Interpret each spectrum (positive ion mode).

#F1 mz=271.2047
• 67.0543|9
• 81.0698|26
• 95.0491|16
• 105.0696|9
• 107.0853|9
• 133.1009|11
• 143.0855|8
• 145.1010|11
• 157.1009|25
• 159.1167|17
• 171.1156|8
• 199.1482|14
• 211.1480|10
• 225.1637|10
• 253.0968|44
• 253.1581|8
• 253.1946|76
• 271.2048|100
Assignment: Fragment formulas: 253.1946 C19H25+, 159.1167 C12H15+, 157.1009 C12H13+, 81.0698 C6H9+. Ion formula C19H27O+; adduct and structure open. Likely class: Steroids and steroid derivatives. It comes off at 543 s.

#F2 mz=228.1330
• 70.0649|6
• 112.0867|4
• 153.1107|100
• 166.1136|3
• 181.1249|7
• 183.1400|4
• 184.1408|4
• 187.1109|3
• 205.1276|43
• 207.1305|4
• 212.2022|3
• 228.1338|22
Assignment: Not annotated. It comes off at 546 s.

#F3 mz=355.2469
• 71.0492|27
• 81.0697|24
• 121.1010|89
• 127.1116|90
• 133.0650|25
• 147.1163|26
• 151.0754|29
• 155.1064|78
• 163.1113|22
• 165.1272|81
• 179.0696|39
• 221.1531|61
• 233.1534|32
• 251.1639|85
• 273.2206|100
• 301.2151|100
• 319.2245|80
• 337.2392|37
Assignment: Likely formula C20H34O5 ([M+H]+, ion C20H35O5+). It comes off at 546 s.

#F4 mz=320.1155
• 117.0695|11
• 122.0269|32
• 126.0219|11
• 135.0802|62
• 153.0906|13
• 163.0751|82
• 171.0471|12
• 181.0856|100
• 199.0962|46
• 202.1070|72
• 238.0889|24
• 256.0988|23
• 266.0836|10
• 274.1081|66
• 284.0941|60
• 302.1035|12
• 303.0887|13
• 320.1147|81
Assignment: Likely formula C13H21NO6S ([M+H]+, ion C13H22NO6S+). Likely class: Carboxylic acids and derivatives. It comes off at 547 s.

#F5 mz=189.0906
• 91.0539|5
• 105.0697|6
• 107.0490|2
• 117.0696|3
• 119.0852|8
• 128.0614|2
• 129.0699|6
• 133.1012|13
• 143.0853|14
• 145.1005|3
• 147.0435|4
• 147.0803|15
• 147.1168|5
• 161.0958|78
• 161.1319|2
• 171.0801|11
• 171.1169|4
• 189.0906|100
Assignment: Fragment formulas: 161.0958 C11H13O+, 147.0803 C10H11O+. Ion formula C12H13O2+; adduct and structure open. It comes off at 547 s.

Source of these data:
Organism: Homo sapiens
Method: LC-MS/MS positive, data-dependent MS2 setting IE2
Material: meconium
Study: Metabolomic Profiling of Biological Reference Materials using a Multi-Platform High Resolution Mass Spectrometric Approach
